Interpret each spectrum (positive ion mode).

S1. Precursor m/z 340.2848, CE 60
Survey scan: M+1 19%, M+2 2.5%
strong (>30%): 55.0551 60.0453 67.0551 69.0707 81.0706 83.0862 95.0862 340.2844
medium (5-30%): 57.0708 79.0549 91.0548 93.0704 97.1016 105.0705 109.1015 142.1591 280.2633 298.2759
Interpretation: Ion formula C20H38NO3+; adduct and structure open. It comes off at 9.4 min.
Peak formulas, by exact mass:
  55.0551 = C4H7+
  57.0708 = C4H9+
  60.0453 = C2H6NO+
  67.0551 = C5H7+
  69.0707 = C5H9+
  79.0549 = C6H7+
  81.0706 = C6H9+
  83.0862 = C6H11+
  91.0548 = C7H7+
  93.0704 = C7H9+
  95.0862 = C7H11+
  97.1016 = C7H13+
  105.0705 = C8H9+
  109.1015 = C8H13+
  142.1591 = C9H20N+
  298.2759 = C18H36NO2+
  340.2844 = C20H38NO3+ (precursor)

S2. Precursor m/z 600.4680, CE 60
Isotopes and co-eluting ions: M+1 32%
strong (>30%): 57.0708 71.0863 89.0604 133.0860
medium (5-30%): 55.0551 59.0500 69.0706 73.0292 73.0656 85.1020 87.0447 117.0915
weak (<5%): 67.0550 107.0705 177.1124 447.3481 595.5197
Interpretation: Polidocanol, CCCCCCCCCCCCOCCOCCOCCOCCOCCOCCOCCOCCOCCO or a close isomer (C30H62O10, [M+NH4]+). It comes off at 9.4 min.
Peak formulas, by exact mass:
  55.0551 = C4H7+
  57.0708 = C4H9+
  59.0500 = C3H7O+
  69.0706 = C5H9+
  71.0863 = C5H11+
  73.0292 = C3H5O2+
  73.0656 = C4H9O+
  85.1020 = C6H13+
  87.0447 = C4H7O2+
  89.0604 = C4H9O2+
  117.0915 = C6H13O2+
  133.0860 = C6H13O3+
Candidates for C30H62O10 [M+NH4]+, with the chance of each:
  Polidocanol, CCCCCCCCCCCCOCCOCCOCCOCCOCCOCCOCCOCCOCCO (93%)
  other (7%)

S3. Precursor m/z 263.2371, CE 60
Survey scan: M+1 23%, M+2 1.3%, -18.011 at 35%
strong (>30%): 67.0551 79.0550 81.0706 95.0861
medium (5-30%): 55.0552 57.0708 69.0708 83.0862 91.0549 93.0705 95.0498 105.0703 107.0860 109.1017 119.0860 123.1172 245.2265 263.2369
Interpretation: Ion formula C18H31O+; adduct and structure open. Possibly formed in the source. It comes off at 9.6 min.
Peak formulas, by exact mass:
  55.0552 = C4H7+
  57.0708 = C4H9+
  67.0551 = C5H7+
  69.0708 = C5H9+
  79.0550 = C6H7+
  81.0706 = C6H9+
  83.0862 = C6H11+
  91.0549 = C7H7+
  93.0705 = C7H9+
  95.0498 = C6H7O+
  95.0861 = C7H11+
  105.0703 = C8H9+
  107.0860 = C8H11+
  109.1017 = C8H13+
  119.0860 = C9H11+
  123.1172 = C9H15+
  263.2369 = C18H31O+ (precursor)

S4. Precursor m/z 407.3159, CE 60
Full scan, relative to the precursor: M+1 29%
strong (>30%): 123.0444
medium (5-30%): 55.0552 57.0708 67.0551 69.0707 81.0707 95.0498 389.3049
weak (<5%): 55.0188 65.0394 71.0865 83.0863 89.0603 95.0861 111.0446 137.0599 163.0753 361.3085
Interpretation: Ion C25H43O4+, likely [M+H]+ of C25H42O4; structure open. It comes off at 9.6 min.
Peak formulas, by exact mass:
  55.0552 = C4H7+
  57.0708 = C4H9+
  67.0551 = C5H7+
  69.0707 = C5H9+
  81.0707 = C6H9+
  95.0498 = C6H7O+
  95.0861 = C7H11+
  123.0444 = C7H7O2+

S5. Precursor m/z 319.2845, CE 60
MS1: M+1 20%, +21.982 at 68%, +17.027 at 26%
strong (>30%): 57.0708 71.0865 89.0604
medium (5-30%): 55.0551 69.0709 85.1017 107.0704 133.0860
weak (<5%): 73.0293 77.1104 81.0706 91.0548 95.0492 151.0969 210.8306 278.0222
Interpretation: Neutral formula C18H38O4 ([M+H]+); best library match Triethylene Glycol Monododecyl Ether, SMILES CCCCCCCCCCCCOCCOCCOCCO. Branching and double-bond position are not determined by this spectrum. It comes off at 9.6 min.
Peak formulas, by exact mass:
  57.0708 = C4H9+
  69.0709 = C5H9+
  71.0865 = C5H11+
  85.1017 = C6H13+
  151.0969 = C6H15O4+

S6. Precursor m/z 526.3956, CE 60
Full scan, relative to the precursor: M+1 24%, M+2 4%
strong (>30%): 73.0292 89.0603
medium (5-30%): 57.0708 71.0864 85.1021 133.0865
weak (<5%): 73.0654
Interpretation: Ion C26H56NO9+, likely [M+NH4]+ of C26H52O9; structure open. Class: Carboxylic acids and derivatives. It comes off at 9.7 min.
Peak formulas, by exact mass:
  57.0708 = C4H9+
  71.0864 = C5H11+
  73.0292 = C3H5O2+
  85.1021 = C6H13+
  89.0603 = C4H9O2+
  133.0865 = C6H13O3+
Candidates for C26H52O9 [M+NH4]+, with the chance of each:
  CCCCCCCCCCCOCCOCCOCCOCCOCCOCCOCCOC=O (in silico) (9%)
  CCCCCCCCCCCC(=O)OCCOCCOCCOCCOCCOCCOCCO (6%)
  other (85%)

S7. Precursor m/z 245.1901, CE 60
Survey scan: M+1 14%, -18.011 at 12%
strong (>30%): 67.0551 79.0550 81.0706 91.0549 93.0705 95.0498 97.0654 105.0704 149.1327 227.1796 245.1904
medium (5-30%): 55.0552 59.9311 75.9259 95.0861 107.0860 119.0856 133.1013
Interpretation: Ion formula C17H25O+; adduct and structure open. It comes off at 9.7 min.
Peak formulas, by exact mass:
  55.0552 = C4H7+
  67.0551 = C5H7+
  79.0550 = C6H7+
  81.0706 = C6H9+
  91.0549 = C7H7+
  93.0705 = C7H9+
  95.0498 = C6H7O+
  95.0861 = C7H11+
  97.0654 = C6H9O+
  105.0704 = C8H9+
  107.0860 = C8H11+
  119.0856 = C9H11+
  133.1013 = C10H13+
  149.1327 = C11H17+
  245.1904 = C17H25O+ (precursor)

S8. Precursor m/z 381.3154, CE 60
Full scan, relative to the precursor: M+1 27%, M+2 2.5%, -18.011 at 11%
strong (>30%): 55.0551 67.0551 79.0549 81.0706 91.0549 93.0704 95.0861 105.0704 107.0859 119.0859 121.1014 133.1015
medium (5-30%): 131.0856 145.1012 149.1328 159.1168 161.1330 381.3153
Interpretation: Ion formula C27H41O+; adduct and structure open. It comes off at 9.7 min.
Peak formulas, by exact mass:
  55.0551 = C4H7+
  67.0551 = C5H7+
  79.0549 = C6H7+
  81.0706 = C6H9+
  91.0549 = C7H7+
  93.0704 = C7H9+
  95.0861 = C7H11+
  105.0704 = C8H9+
  107.0859 = C8H11+
  119.0859 = C9H11+
  121.1014 = C9H13+
  131.0856 = C10H11+
  133.1015 = C10H13+
  145.1012 = C11H13+
  149.1328 = C11H17+
  159.1168 = C12H15+
  161.1330 = C12H17+
  381.3153 = C27H41O+ (precursor)

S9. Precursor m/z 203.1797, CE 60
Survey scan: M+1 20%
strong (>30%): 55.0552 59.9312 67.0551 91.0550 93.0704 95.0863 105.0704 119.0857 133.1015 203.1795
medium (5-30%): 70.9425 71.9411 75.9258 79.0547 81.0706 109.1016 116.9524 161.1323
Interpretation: Ion formula C15H23+; adduct and structure open. It comes off at 9.8 min.
Peak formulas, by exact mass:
  55.0552 = C4H7+
  67.0551 = C5H7+
  79.0547 = C6H7+
  81.0706 = C6H9+
  91.0550 = C7H7+
  93.0704 = C7H9+
  95.0863 = C7H11+
  105.0704 = C8H9+
  109.1016 = C8H13+
  119.0857 = C9H11+
  133.1015 = C10H13+
  203.1795 = C15H23+ (precursor)

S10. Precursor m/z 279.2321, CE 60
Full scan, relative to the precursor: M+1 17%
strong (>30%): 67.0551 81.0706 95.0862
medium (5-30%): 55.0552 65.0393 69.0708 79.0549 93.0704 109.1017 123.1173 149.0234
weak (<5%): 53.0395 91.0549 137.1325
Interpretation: Ion formula C18H31O2+; adduct and structure open. It comes off at 9.8 min.
Peak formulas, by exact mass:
  53.0395 = C4H5+
  55.0552 = C4H7+
  65.0393 = C5H5+
  67.0551 = C5H7+
  69.0708 = C5H9+
  79.0549 = C6H7+
  81.0706 = C6H9+
  93.0704 = C7H9+
  95.0862 = C7H11+
  109.1017 = C8H13+
  123.1173 = C9H15+

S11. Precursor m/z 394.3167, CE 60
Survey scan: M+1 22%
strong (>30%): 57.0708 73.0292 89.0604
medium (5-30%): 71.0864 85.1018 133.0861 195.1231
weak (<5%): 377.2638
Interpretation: Ion C20H44NO6+, likely [M+NH4]+ of C20H40O6; structure open. Class: Carboxylic acids and derivatives. It comes off at 9.9 min.
Peak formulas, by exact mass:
  57.0708 = C4H9+
  71.0864 = C5H11+
  73.0292 = C3H5O2+
  85.1018 = C6H13+
  89.0604 = C4H9O2+
  133.0861 = C6H13O3+
  195.1231 = C8H19O5+

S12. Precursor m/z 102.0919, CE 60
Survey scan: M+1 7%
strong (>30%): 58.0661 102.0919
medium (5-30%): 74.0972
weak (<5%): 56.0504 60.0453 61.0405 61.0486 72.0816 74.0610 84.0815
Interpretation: Ion formula C5H12NO+; adduct and structure open. It comes off at 10.1 min.
Peak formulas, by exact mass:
  56.0504 = C3H6N+
  58.0661 = C3H8N+
  60.0453 = C2H6NO+
  74.0972 = C4H12N+
  102.0919 = C5H12NO+ (precursor)

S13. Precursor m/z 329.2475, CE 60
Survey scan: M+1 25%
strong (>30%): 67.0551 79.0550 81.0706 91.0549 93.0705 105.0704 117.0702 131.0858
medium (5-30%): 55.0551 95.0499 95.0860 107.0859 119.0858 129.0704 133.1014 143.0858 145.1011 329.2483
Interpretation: Ion formula C22H33O2+; adduct and structure open. Class: Fatty Acyls. It comes off at 10.1 min.
Peak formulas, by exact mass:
  55.0551 = C4H7+
  67.0551 = C5H7+
  79.0550 = C6H7+
  81.0706 = C6H9+
  91.0549 = C7H7+
  93.0705 = C7H9+
  95.0499 = C6H7O+
  95.0860 = C7H11+
  105.0704 = C8H9+
  107.0859 = C8H11+
  117.0702 = C9H9+
  119.0858 = C9H11+
  129.0704 = C10H9+
  131.0858 = C10H11+
  133.1014 = C10H13+
  143.0858 = C11H11+
  145.1011 = C11H13+
  329.2483 = C22H33O2+ (precursor)

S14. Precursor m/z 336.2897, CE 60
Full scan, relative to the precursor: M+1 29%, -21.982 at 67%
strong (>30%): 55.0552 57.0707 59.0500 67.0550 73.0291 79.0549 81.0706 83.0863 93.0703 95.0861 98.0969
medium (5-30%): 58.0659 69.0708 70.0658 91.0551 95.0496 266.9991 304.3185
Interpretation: Ion formula C21H38NO2+; adduct and structure open. It comes off at 10.2 min.
Peak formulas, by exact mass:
  55.0552 = C4H7+
  57.0707 = C4H9+
  58.0659 = C3H8N+
  59.0500 = C3H7O+
  67.0550 = C5H7+
  69.0708 = C5H9+
  70.0658 = C4H8N+
  73.0291 = C3H5O2+
  79.0549 = C6H7+
  81.0706 = C6H9+
  83.0863 = C6H11+
  91.0551 = C7H7+
  93.0703 = C7H9+
  95.0496 = C6H7O+
  95.0861 = C7H11+
  98.0969 = C6H12N+

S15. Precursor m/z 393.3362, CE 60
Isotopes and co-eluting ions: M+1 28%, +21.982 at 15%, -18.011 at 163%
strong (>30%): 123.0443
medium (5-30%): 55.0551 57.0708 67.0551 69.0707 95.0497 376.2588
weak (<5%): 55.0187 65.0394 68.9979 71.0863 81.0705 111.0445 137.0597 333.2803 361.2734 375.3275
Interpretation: Ion C25H45O3+, likely [M+H]+ of C25H44O3; structure open. It comes off at 10.2 min.
Peak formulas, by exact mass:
  55.0551 = C4H7+
  57.0708 = C4H9+
  67.0551 = C5H7+
  69.0707 = C5H9+
  95.0497 = C6H7O+
  123.0443 = C7H7O2+
Candidates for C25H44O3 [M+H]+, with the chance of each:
  5-(2-hydroxynonadecyl)benzene-1,3-diol, CCCCCCCCCCCCCCCCCC(O)Cc1cc(O)cc(O)c1 (in silico) (10%)
  other (90%)

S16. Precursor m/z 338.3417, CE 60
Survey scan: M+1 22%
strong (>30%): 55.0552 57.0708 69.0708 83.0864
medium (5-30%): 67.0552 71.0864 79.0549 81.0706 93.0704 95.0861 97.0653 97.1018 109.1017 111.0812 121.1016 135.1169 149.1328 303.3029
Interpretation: Ion formula C22H44NO+; adduct and structure open. It comes off at 10.2 min.
Peak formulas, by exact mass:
  55.0552 = C4H7+
  57.0708 = C4H9+
  67.0552 = C5H7+
  69.0708 = C5H9+
  71.0864 = C5H11+
  79.0549 = C6H7+
  81.0706 = C6H9+
  83.0864 = C6H11+
  93.0704 = C7H9+
  95.0861 = C7H11+
  97.0653 = C6H9O+
  97.1018 = C7H13+
  109.1017 = C8H13+
  111.0812 = C7H11O+
  121.1016 = C9H13+
  135.1169 = C10H15+
  149.1328 = C11H17+

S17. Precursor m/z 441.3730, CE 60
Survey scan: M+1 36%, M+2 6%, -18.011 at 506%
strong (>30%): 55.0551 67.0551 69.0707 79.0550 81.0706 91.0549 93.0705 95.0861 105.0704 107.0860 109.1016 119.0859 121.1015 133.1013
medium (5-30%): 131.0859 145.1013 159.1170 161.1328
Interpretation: Ion C30H49O2+, likely [M+H]+ of C30H48O2; structure open. Class: Prenol lipids. It comes off at 10.3 min.
Peak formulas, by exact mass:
  55.0551 = C4H7+
  67.0551 = C5H7+
  69.0707 = C5H9+
  79.0550 = C6H7+
  81.0706 = C6H9+
  91.0549 = C7H7+
  93.0705 = C7H9+
  95.0861 = C7H11+
  105.0704 = C8H9+
  107.0860 = C8H11+
  109.1016 = C8H13+
  119.0859 = C9H11+
  121.1015 = C9H13+
  131.0859 = C10H11+
  133.1013 = C10H13+
  145.1013 = C11H13+
  159.1170 = C12H15+
  161.1328 = C12H17+
Candidates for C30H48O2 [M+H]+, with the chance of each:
  Soyaspongenol C, CC1(C)C=CC2(C)CCC3(C)C(=CCC4C5(C)CCC(O)C(C)(CO)C5CCC43C)C2C1 (8%)
  betulone, C=C(C)C1CCC2(CO)CCC3(C)C(CCC4C5(C)CCC(=O)C(C)(C)C5CCC43C)C12 (8%)
  allobetulone, CC1(C)CCC23CCC4(C)C(CCC5C6(C)CCC(=O)C(C)(C)C6CCC54C)C2C1OC3 (6%)
  other (78%)

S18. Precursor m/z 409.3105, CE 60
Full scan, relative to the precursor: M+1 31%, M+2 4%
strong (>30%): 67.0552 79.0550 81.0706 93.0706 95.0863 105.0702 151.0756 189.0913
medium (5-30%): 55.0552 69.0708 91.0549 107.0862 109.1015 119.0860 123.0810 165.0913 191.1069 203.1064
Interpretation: Ion formula C28H41O2+; adduct and structure open. It comes off at 10.3 min.
Peak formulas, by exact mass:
  55.0552 = C4H7+
  67.0552 = C5H7+
  69.0708 = C5H9+
  79.0550 = C6H7+
  81.0706 = C6H9+
  91.0549 = C7H7+
  93.0706 = C7H9+
  95.0863 = C7H11+
  105.0702 = C8H9+
  107.0862 = C8H11+
  109.1015 = C8H13+
  119.0860 = C9H11+
  123.0810 = C8H11O+
  151.0756 = C9H11O2+
  165.0913 = C10H13O2+
  189.0913 = C12H13O2+
  191.1069 = C12H15O2+

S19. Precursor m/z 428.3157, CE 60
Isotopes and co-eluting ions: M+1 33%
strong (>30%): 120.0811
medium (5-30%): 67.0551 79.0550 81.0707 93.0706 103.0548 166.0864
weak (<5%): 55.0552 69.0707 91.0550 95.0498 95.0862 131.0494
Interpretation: Ion C27H42NO3+, likely [M+H]+ of C27H41NO3; structure open. It comes off at 10.4 min.
Peak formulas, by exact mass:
  55.0552 = C4H7+
  67.0551 = C5H7+
  79.0550 = C6H7+
  81.0707 = C6H9+
  91.0550 = C7H7+
  93.0706 = C7H9+
  95.0862 = C7H11+
  103.0548 = C8H7+
  120.0811 = C8H10N+
  166.0864 = C9H12NO2+

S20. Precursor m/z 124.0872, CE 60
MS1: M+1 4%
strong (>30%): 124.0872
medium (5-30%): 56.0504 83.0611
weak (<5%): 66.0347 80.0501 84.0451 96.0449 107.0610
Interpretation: Ion formula C6H10N3+; adduct and structure open. It comes off at 10.4 min.
Peak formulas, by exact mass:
  56.0504 = C3H6N+
  80.0501 = C5H6N+
  83.0611 = C4H7N2+
  107.0610 = C6H7N2+
  124.0872 = C6H10N3+ (precursor)

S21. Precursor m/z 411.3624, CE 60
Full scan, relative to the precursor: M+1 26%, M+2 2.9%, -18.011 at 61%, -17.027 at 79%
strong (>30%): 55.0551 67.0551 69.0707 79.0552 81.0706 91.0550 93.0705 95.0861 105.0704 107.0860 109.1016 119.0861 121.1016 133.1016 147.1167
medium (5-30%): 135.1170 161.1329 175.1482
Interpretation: Ion formula C29H47O+; adduct and structure open. It comes off at 10.5 min.
Peak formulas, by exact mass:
  55.0551 = C4H7+
  67.0551 = C5H7+
  69.0707 = C5H9+
  79.0552 = C6H7+
  81.0706 = C6H9+
  91.0550 = C7H7+
  93.0705 = C7H9+
  95.0861 = C7H11+
  105.0704 = C8H9+
  107.0860 = C8H11+
  109.1016 = C8H13+
  119.0861 = C9H11+
  121.1016 = C9H13+
  133.1016 = C10H13+
  135.1170 = C10H15+
  147.1167 = C11H15+
  161.1329 = C12H17+
  175.1482 = C13H19+

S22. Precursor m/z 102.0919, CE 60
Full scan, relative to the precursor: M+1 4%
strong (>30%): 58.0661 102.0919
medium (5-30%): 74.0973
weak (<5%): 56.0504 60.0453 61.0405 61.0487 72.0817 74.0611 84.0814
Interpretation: Ion formula C5H12NO+; adduct and structure open. It comes off at 10.5 min.
Peak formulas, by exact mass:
  56.0504 = C3H6N+
  58.0661 = C3H8N+
  60.0453 = C2H6NO+
  74.0973 = C4H12N+
  102.0919 = C5H12NO+ (precursor)

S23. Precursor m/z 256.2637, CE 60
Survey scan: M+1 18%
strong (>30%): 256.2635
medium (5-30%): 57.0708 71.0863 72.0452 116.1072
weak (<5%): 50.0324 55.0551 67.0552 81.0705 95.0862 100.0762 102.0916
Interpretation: Ion C16H34NO+, likely [M+H]+ of C16H33NO; structure open. Class: Fatty Acyls. It comes off at 10.5 min.
Peak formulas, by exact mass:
  55.0551 = C4H7+
  57.0708 = C4H9+
  67.0552 = C5H7+
  71.0863 = C5H11+
  72.0452 = C3H6NO+
  81.0705 = C6H9+
  95.0862 = C7H11+
  100.0762 = C5H10NO+
  102.0916 = C5H12NO+
  116.1072 = C6H14NO+
  256.2635 = C16H34NO+ (precursor)
Candidates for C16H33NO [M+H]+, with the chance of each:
  N,N-dimethyltetradecanamide, CCCCCCCCCCCCCC(=O)N(C)C (30%)
  other (70%)

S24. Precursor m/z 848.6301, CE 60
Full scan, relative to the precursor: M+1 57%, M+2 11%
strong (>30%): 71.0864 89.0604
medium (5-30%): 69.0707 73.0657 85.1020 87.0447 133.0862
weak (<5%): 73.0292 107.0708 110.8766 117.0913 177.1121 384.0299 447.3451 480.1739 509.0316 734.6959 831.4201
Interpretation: Ion C42H90NO15+, likely [M+NH4]+ of C42H86O15; structure open. Class: Organooxygen compounds. It comes off at 10.7 min.
Peak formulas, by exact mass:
  69.0707 = C5H9+
  71.0864 = C5H11+
  73.0292 = C3H5O2+
  73.0657 = C4H9O+
  85.1020 = C6H13+
  87.0447 = C4H7O2+
  89.0604 = C4H9O2+
  133.0862 = C6H13O3+
  177.1121 = C8H17O4+
Candidates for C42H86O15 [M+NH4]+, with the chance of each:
  CCCCCCCCCCCCCCOCCOCCOCCOCCOCCOCCOCCOCCOCCOCCOCCOCCOCCOCCO (30%)
  other (70%)

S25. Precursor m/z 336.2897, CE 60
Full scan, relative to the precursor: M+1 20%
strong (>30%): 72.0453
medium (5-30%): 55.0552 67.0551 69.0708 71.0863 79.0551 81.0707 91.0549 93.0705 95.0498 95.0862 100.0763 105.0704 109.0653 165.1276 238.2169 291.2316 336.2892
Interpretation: Ion formula C21H38NO2+; adduct and structure open. It comes off at 10.8 min.
Peak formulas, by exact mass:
  55.0552 = C4H7+
  67.0551 = C5H7+
  69.0708 = C5H9+
  71.0863 = C5H11+
  72.0453 = C3H6NO+
  79.0551 = C6H7+
  81.0707 = C6H9+
  91.0549 = C7H7+
  93.0705 = C7H9+
  95.0498 = C6H7O+
  95.0862 = C7H11+
  100.0763 = C5H10NO+
  105.0704 = C8H9+
  109.0653 = C7H9O+
  165.1276 = C11H17O+
  238.2169 = C15H28NO+
  336.2892 = C21H38NO2+ (precursor)

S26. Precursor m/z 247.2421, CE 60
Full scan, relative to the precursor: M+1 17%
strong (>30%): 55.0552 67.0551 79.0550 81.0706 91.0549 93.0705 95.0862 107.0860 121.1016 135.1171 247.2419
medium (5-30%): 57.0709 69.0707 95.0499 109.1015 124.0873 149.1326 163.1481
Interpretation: Ion formula C18H31+; adduct and structure open. It comes off at 10.8 min.
Peak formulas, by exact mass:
  55.0552 = C4H7+
  57.0709 = C4H9+
  67.0551 = C5H7+
  69.0707 = C5H9+
  79.0550 = C6H7+
  81.0706 = C6H9+
  91.0549 = C7H7+
  93.0705 = C7H9+
  95.0862 = C7H11+
  107.0860 = C8H11+
  109.1015 = C8H13+
  121.1016 = C9H13+
  135.1171 = C10H15+
  149.1326 = C11H17+
  163.1481 = C12H19+
  247.2419 = C18H31+ (precursor)
Candidates, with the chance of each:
  octadeca-3,6,9,12-tetraene, CCC=CCC=CCC=CCC=CCCCCC as [M+H]+ (19%)
  octadeca-7,9,12-trien-6-ol, CCCCCC=CCC=CC=CC(O)CCCCC as [M+H-H2O]+ (7%)
  other (74%)

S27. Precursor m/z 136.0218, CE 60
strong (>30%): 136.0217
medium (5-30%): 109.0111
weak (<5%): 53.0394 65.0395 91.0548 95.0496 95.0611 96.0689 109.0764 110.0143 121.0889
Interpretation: Ion formula C7H6NS+; adduct and structure open. It comes off at 10.9 min.
Peak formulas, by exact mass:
  65.0395 = C5H5+
  109.0111 = C6H5S+
  136.0217 = C7H6NS+ (precursor)

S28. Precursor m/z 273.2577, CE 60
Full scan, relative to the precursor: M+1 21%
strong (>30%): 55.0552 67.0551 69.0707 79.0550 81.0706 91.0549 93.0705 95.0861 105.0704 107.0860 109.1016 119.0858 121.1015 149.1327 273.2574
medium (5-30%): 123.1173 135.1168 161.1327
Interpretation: Ion formula C20H33+; adduct and structure open. It comes off at 11.0 min.
Peak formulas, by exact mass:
  55.0552 = C4H7+
  67.0551 = C5H7+
  69.0707 = C5H9+
  79.0550 = C6H7+
  81.0706 = C6H9+
  91.0549 = C7H7+
  93.0705 = C7H9+
  95.0861 = C7H11+
  105.0704 = C8H9+
  107.0860 = C8H11+
  109.1016 = C8H13+
  119.0858 = C9H11+
  121.1015 = C9H13+
  123.1173 = C9H15+
  135.1168 = C10H15+
  149.1327 = C11H17+
  161.1327 = C12H17+
  273.2574 = C20H33+ (precursor)

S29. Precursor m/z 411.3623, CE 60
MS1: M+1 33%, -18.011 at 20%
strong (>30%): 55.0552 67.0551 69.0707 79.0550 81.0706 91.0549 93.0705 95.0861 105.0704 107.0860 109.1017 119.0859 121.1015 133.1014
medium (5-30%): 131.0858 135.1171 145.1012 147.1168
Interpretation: Ion formula C29H47O+; adduct and structure open. It comes off at 11.0 min.
Peak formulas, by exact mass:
  55.0552 = C4H7+
  67.0551 = C5H7+
  69.0707 = C5H9+
  79.0550 = C6H7+
  81.0706 = C6H9+
  91.0549 = C7H7+
  93.0705 = C7H9+
  95.0861 = C7H11+
  105.0704 = C8H9+
  107.0860 = C8H11+
  109.1017 = C8H13+
  119.0859 = C9H11+
  121.1015 = C9H13+
  131.0858 = C10H11+
  133.1014 = C10H13+
  135.1171 = C10H15+
  145.1012 = C11H13+
  147.1168 = C11H15+

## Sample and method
Source: Rattus norvegicus
Instrument: Thermo Q Exactive Orbitrap
Treatment: normal saline (CCl4 model control)
Health: CCl4-induced liver fibrosis
Time: 2 weeks
Material: feces
Sample metadata: sample source: normal saline; chromatography: Reversed phase; ACQUITY UPLC HSS T3 (100 x 2.1mm, 1.8um)
Data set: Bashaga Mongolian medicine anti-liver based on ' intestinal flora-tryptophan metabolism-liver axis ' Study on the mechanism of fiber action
